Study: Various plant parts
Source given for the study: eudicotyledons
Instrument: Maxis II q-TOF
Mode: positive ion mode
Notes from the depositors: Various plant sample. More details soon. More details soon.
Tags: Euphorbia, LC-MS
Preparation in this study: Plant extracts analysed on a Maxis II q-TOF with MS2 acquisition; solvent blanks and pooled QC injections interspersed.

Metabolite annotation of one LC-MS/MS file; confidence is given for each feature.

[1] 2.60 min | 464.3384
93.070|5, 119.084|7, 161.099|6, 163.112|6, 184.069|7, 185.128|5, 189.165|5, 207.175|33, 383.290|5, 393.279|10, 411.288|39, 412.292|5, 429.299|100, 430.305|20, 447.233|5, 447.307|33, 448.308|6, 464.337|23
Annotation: Ion C27H46NO5+, likely [M+NH4]+ of C27H42O5; structure open. (p = 0.94).
Fragment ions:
  93.070 C7H9+
  163.112 C11H15O+
  207.175 C14H23O+
  393.279 C27H37O2+ (loss of H9NO3)
  411.288 C27H39O3+ (loss of 2 H2O + NH3)
  429.299 C27H41O4+ (loss of H2O + NH3)
  464.337 C27H46NO5+ (precursor)

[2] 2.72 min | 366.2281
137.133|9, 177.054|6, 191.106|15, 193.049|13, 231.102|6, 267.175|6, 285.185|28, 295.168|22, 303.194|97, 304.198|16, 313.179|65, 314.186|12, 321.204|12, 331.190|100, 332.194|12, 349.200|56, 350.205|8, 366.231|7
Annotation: Ion C20H32NO5+, likely [M+NH4]+ of C20H28O5; structure open. (p = 0.99).
Fragment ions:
  137.133 C10H17+
  191.106 C12H15O2+
  193.049 C10H9O4+
  267.175 C19H23O+ (loss of CH9NO4)
  285.185 C19H25O2+ (loss of CH7NO3)
  295.168 C20H23O2+ (loss of H9NO3)
  303.194 C19H27O3+ (loss of CH5NO2)
  313.179 C20H25O3+ (loss of 2 H2O + NH3)
  331.190 C20H27O4+ (loss of H2O + NH3)
  349.200 C20H29O5+ (loss of NH3)
  366.231 C20H32NO5+ (precursor)

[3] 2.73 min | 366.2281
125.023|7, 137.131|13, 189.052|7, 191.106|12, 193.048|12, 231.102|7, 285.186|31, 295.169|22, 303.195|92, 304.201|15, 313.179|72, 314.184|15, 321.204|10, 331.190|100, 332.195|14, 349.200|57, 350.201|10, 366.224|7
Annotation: Ion C20H32NO5+, likely [M+NH4]+ of C20H28O5; structure open. (p = 0.99).
Fragment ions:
  125.023 C6H5O3+
  191.106 C12H15O2+
  285.186 C19H25O2+ (loss of CH7NO3)
  295.169 C20H23O2+ (loss of H9NO3)
  303.195 C19H27O3+ (loss of CH5NO2)
  313.179 C20H25O3+ (loss of 2 H2O + NH3)
  331.190 C20H27O4+ (loss of H2O + NH3)
  349.200 C20H29O5+ (loss of NH3)
  366.224 C20H32NO5+ (precursor)

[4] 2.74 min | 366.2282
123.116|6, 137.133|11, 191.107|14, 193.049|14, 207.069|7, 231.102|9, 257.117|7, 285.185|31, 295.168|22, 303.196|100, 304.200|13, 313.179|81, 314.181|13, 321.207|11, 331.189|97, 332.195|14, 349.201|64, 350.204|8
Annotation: Ion C20H32NO5+, likely [M+NH4]+ of C20H28O5; structure open. (p = 1.00).
Fragment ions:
  137.133 C10H17+
  191.107 C12H15O2+
  193.049 C10H9O4+
  285.185 C19H25O2+ (loss of CH7NO3)
  295.168 C20H23O2+ (loss of H9NO3)
  303.196 C19H27O3+ (loss of CH5NO2)
  313.179 C20H25O3+ (loss of 2 H2O + NH3)
  321.207 C19H29O4+ (loss of CH3NO)
  331.189 C20H27O4+ (loss of H2O + NH3)
  349.201 C20H29O5+ (loss of NH3)

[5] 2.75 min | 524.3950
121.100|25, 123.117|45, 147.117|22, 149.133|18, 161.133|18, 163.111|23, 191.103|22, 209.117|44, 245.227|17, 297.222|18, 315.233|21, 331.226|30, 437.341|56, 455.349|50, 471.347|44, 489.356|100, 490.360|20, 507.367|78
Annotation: Ion C30H54NO6+, likely [M+NH4]+ of C30H50O6; structure open. (p = 0.96).
Fragment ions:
  163.111 C11H15O+
  209.117 C12H17O3+
  245.227 C18H29+
  471.347 C30H47O4+ (loss of 2 H2O + NH3)
  489.356 C30H49O5+ (loss of H2O + NH3)
  507.367 C30H51O6+ (loss of NH3)

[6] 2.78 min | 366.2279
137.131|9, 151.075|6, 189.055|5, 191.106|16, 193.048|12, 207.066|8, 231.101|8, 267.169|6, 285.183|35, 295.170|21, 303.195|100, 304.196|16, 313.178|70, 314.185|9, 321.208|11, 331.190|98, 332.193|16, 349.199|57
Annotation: Ion C20H32NO5+, likely [M+NH4]+ of C20H28O5; structure open. (p = 0.99).
Fragment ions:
  151.075 C9H11O2+
  189.055 C11H9O3+
  191.106 C12H15O2+
  207.066 C11H11O4+
  295.170 C20H23O2+ (loss of H9NO3)
  303.195 C19H27O3+ (loss of CH5NO2)
  313.178 C20H25O3+ (loss of 2 H2O + NH3)
  331.190 C20H27O4+ (loss of H2O + NH3)
  349.199 C20H29O5+ (loss of NH3)

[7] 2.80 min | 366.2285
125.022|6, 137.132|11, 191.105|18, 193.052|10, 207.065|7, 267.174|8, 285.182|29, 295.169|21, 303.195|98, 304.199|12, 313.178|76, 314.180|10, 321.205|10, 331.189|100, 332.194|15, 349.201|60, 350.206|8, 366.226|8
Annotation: Ion C20H32NO5+, likely [M+NH4]+ of C20H28O5; structure open. (p = 1.00).
Fragment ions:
  125.022 C6H5O3+
  137.132 C10H17+
  207.065 C11H11O4+
  267.174 C19H23O+ (loss of CH9NO4)
  295.169 C20H23O2+ (loss of H9NO3)
  303.195 C19H27O3+ (loss of CH5NO2)
  313.178 C20H25O3+ (loss of 2 H2O + NH3)
  321.205 C19H29O4+ (loss of CH3NO)
  331.189 C20H27O4+ (loss of H2O + NH3)
  349.201 C20H29O5+ (loss of NH3)
  366.226 C20H32NO5+ (precursor)

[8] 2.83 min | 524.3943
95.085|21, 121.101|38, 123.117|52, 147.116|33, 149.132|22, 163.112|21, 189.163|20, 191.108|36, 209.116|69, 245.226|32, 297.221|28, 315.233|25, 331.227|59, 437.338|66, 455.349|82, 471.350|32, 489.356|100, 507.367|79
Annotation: Ion C30H54NO6+, likely [M+NH4]+ of C30H50O6; structure open. (p = 0.97).
Fragment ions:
  95.085 C7H11+
  163.112 C11H15O+
  189.163 C14H21+
  209.116 C12H17O3+
  245.226 C18H29+
  489.356 C30H49O5+ (loss of H2O + NH3)
  507.367 C30H51O6+ (loss of NH3)

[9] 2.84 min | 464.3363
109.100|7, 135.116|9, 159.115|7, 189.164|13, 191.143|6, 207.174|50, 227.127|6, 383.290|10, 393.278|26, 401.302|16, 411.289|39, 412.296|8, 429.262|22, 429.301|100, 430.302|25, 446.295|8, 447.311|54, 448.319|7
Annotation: Ion C27H46NO5+, likely [M+NH4]+ of C27H42O5; structure open. (p = 0.94).
Fragment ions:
  109.100 C8H13+
  189.164 C14H21+
  191.143 C13H19O+
  207.174 C14H23O+
  227.127 C12H19O4+
  393.278 C27H37O2+ (loss of H9NO3)
  411.289 C27H39O3+ (loss of 2 H2O + NH3)
  429.301 C27H41O4+ (loss of H2O + NH3)
  447.311 C27H43O5+ (loss of NH3)

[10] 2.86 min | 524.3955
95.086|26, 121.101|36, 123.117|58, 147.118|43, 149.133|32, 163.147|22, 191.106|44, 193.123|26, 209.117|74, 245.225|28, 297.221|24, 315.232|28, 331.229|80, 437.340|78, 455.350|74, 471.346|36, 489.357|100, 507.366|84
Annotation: Ion C30H54NO6+, likely [M+NH4]+ of C30H50O6; structure open. (p = 0.97).
Fragment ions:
  95.086 C7H11+
  191.106 C12H15O2+
  193.123 C12H17O2+
  209.117 C12H17O3+
  471.346 C30H47O4+ (loss of 2 H2O + NH3)
  489.357 C30H49O5+ (loss of H2O + NH3)
  507.366 C30H51O6+ (loss of NH3)

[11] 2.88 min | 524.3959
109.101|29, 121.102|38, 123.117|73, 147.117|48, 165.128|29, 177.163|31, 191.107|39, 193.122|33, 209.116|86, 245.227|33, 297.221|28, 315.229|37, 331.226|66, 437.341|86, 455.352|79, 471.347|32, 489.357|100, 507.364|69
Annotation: Ion C30H54NO6+, likely [M+NH4]+ of C30H50O6; structure open. (p = 0.97).
Fragment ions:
  109.101 C8H13+
  165.128 C11H17O+
  177.163 C13H21+
  191.107 C12H15O2+
  193.122 C12H17O2+
  209.116 C12H17O3+
  245.227 C18H29+
  471.347 C30H47O4+ (loss of 2 H2O + NH3)
  489.357 C30H49O5+ (loss of H2O + NH3)

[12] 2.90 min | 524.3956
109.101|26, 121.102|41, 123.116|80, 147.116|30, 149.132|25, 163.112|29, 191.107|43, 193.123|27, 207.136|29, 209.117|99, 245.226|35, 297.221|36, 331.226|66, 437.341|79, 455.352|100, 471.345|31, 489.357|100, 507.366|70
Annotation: Ion C30H54NO6+, likely [M+NH4]+ of C30H50O6; structure open. (p = 0.97).
Fragment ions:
  109.101 C8H13+
  163.112 C11H15O+
  191.107 C12H15O2+
  193.123 C12H17O2+
  209.117 C12H17O3+
  245.226 C18H29+
  471.345 C30H47O4+ (loss of 2 H2O + NH3)
  489.357 C30H49O5+ (loss of H2O + NH3)
  507.366 C30H51O6+ (loss of NH3)

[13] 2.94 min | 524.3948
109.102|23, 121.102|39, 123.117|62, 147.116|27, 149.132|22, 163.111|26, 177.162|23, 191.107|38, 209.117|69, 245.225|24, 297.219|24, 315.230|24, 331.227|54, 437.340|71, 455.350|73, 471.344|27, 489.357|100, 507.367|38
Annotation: Ion C30H54NO6+, likely [M+NH4]+ of C30H50O6; structure open. (p = 0.97).
Fragment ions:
  109.102 C8H13+
  163.111 C11H15O+
  191.107 C12H15O2+
  209.117 C12H17O3+
  471.344 C30H47O4+ (loss of 2 H2O + NH3)
  489.357 C30H49O5+ (loss of H2O + NH3)
  507.367 C30H51O6+ (loss of NH3)

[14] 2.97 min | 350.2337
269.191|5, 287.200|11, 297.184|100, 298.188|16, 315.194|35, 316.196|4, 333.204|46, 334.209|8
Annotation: Ion C20H32NO4+, likely [M+NH4]+ of C20H28O4; structure open. (p = 0.99).
Fragment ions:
  269.191 C19H25O+ (loss of CH7NO3)
  287.200 C19H27O2+ (loss of CH5NO2)
  297.184 C20H25O2+ (loss of 2 H2O + NH3)
  315.194 C20H27O3+ (loss of H2O + NH3)
  333.204 C20H29O4+ (loss of NH3)

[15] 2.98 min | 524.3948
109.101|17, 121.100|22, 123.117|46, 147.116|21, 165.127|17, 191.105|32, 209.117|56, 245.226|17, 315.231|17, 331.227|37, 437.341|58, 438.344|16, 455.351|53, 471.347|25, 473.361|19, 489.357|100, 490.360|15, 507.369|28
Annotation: Ion C30H54NO6+, likely [M+NH4]+ of C30H50O6; structure open. (p = 0.97).
Fragment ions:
  109.101 C8H13+
  165.127 C11H17O+
  209.117 C12H17O3+
  245.226 C18H29+
  471.347 C30H47O4+ (loss of 2 H2O + NH3)
  489.357 C30H49O5+ (loss of H2O + NH3)
  507.369 C30H51O6+ (loss of NH3)

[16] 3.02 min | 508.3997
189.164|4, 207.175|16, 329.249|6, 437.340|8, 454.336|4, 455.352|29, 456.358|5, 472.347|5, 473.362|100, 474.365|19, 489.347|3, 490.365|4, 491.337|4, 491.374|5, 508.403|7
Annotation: Ion C30H54NO5+, likely [M+NH4]+ of C30H50O5; structure open. (p = 0.96).
Fragment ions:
  207.175 C14H23O+
  437.340 C30H45O2+ (loss of H9NO3)
  455.352 C30H47O3+ (loss of 2 H2O + NH3)
  473.362 C30H49O4+ (loss of H2O + NH3)
  491.374 C30H51O5+ (loss of NH3)
  508.403 C30H54NO5+ (precursor)

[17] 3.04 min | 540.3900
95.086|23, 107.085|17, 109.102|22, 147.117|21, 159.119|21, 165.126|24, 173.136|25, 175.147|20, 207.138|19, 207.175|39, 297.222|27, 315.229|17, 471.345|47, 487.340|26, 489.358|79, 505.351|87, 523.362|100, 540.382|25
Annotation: Ion C30H54NO7+, likely [M+NH4]+ of C30H50O7; structure open. (p = 0.92).
Fragment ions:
  95.086 C7H11+
  107.085 C8H11+
  109.102 C8H13+
  165.126 C11H17O+
  207.138 C13H19O2+
  207.175 C14H23O+
  487.340 C30H47O5+ (loss of 2 H2O + NH3)
  505.351 C30H49O6+ (loss of H2O + NH3)
  523.362 C30H51O7+ (loss of NH3)

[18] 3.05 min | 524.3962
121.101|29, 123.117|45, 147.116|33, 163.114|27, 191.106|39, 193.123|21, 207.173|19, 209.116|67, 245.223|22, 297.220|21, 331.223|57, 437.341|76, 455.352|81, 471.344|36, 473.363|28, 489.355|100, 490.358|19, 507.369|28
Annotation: Ion C30H54NO6+, likely [M+NH4]+ of C30H50O6; structure open. (p = 0.97).
Fragment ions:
  191.106 C12H15O2+
  193.123 C12H17O2+
  209.116 C12H17O3+
  471.344 C30H47O4+ (loss of 2 H2O + NH3)
  489.355 C30H49O5+ (loss of H2O + NH3)
  507.369 C30H51O6+ (loss of NH3)

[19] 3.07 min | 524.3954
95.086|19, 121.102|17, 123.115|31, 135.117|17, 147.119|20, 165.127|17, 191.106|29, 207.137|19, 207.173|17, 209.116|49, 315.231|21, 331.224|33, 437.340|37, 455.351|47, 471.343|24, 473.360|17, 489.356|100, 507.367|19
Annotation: Ion C30H54NO6+, likely [M+NH4]+ of C30H50O6; structure open. (p = 0.97).
Fragment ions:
  95.086 C7H11+
  165.127 C11H17O+
  191.106 C12H15O2+
  207.137 C13H19O2+
  209.116 C12H17O3+
  489.356 C30H49O5+ (loss of H2O + NH3)
  507.367 C30H51O6+ (loss of NH3)

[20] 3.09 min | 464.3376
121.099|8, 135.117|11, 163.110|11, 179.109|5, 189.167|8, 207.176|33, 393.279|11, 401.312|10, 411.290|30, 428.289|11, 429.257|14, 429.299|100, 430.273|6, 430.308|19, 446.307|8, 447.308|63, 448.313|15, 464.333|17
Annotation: Ion C27H46NO5+, likely [M+NH4]+ of C27H42O5; structure open. (p = 0.95).
Fragment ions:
  393.279 C27H37O2+ (loss of H9NO3)
  411.290 C27H39O3+ (loss of 2 H2O + NH3)
  429.299 C27H41O4+ (loss of H2O + NH3)
  430.308 C27H42O4+•
  447.308 C27H43O5+ (loss of NH3)
  464.333 C27H46NO5+ (precursor)

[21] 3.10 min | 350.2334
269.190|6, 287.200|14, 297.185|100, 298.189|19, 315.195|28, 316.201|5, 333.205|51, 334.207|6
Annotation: Ion C20H32NO4+, likely [M+NH4]+ of C20H28O4; structure open. (p = 0.99).
Fragment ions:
  269.190 C19H25O+ (loss of CH7NO3)
  287.200 C19H27O2+ (loss of CH5NO2)
  297.185 C20H25O2+ (loss of 2 H2O + NH3)
  315.195 C20H27O3+ (loss of H2O + NH3)
  333.205 C20H29O4+ (loss of NH3)

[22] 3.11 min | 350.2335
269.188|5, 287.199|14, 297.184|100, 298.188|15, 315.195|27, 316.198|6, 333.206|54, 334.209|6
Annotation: Ion C20H32NO4+, likely [M+NH4]+ of C20H28O4; structure open. (p = 0.99).
Fragment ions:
  287.199 C19H27O2+ (loss of CH5NO2)
  297.184 C20H25O2+ (loss of 2 H2O + NH3)
  315.195 C20H27O3+ (loss of H2O + NH3)
  333.206 C20H29O4+ (loss of NH3)

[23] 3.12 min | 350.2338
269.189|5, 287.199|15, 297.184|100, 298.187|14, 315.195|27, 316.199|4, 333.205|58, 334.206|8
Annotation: Ion C20H32NO4+, likely [M+NH4]+ of C20H28O4; structure open. (p = 0.99).
Fragment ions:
  269.189 C19H25O+ (loss of CH7NO3)
  287.199 C19H27O2+ (loss of CH5NO2)
  297.184 C20H25O2+ (loss of 2 H2O + NH3)
  315.195 C20H27O3+ (loss of H2O + NH3)
  333.205 C20H29O4+ (loss of NH3)

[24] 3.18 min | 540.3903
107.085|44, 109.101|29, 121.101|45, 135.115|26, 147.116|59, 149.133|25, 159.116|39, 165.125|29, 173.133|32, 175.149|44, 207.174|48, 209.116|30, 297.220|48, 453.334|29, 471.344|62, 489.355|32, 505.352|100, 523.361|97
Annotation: Ion C30H54NO7+, likely [M+NH4]+ of C30H50O7; structure open. (p = 0.95).
Fragment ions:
  107.085 C8H11+
  109.101 C8H13+
  159.116 C12H15+
  173.133 C13H17+
  207.174 C14H23O+
  505.352 C30H49O6+ (loss of H2O + NH3)
  523.361 C30H51O7+ (loss of NH3)

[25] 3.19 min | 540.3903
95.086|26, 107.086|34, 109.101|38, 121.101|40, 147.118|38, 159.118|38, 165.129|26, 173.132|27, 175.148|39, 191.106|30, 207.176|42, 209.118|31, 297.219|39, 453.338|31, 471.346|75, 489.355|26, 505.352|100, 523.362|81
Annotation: Ion C30H54NO7+, likely [M+NH4]+ of C30H50O7; structure open. (p = 0.95).
Fragment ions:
  95.086 C7H11+
  107.086 C8H11+
  109.101 C8H13+
  173.132 C13H17+
  191.106 C12H15O2+
  209.118 C12H17O3+
  505.352 C30H49O6+ (loss of H2O + NH3)
  523.362 C30H51O7+ (loss of NH3)

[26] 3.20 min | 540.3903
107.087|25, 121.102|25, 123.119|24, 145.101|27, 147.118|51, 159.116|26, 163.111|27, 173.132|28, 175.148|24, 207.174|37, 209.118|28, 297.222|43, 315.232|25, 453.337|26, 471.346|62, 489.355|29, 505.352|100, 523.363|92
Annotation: Ion C30H54NO7+, likely [M+NH4]+ of C30H50O7; structure open. (p = 0.95).
Fragment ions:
  145.101 C11H13+
  163.111 C11H15O+
  173.132 C13H17+
  207.174 C14H23O+
  209.118 C12H17O3+
  505.352 C30H49O6+ (loss of H2O + NH3)
  523.363 C30H51O7+ (loss of NH3)

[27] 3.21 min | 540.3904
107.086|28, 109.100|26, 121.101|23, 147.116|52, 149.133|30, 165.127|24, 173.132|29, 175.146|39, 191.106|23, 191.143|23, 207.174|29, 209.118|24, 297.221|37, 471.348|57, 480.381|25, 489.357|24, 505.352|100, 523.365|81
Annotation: The ion is C30H54NO7+. (p = 0.98).
Fragment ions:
  107.086 C8H11+
  109.100 C8H13+
  165.127 C11H17O+
  173.132 C13H17+
  191.106 C12H15O2+
  191.143 C13H19O+
  207.174 C14H23O+
  209.118 C12H17O3+
  480.381 C29H52O5+•
  505.352 C30H49O6+ (loss of H2O + NH3)
  523.365 C30H51O7+ (loss of NH3)

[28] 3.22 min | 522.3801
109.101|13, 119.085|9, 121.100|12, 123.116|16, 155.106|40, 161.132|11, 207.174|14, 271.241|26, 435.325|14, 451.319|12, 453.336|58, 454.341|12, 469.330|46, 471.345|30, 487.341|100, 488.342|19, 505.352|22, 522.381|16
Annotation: The ion is C30H52NO6+. (p = 0.99).
Fragment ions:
  109.101 C8H13+
  119.085 C9H11+
  155.106 C9H15O2+
  207.174 C14H23O+
  271.241 C20H31+
  451.319 C30H43O3+ (loss of H9NO3)
  469.330 C30H45O4+ (loss of 2 H2O + NH3)
  487.341 C30H47O5+ (loss of H2O + NH3)
  505.352 C30H49O6+ (loss of NH3)
  522.381 C30H52NO6+ (precursor)

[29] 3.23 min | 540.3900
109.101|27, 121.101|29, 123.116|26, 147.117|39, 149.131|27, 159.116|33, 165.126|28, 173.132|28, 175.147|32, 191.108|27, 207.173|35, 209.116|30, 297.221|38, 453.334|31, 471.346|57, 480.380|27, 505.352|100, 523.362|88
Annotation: The ion is C30H54NO7+. (p = 0.98).
Fragment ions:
  109.101 C8H13+
  159.116 C12H15+
  173.132 C13H17+
  191.108 C12H15O2+
  209.116 C12H17O3+
  480.380 C29H52O5+•
  505.352 C30H49O6+ (loss of H2O + NH3)
  523.362 C30H51O7+ (loss of NH3)
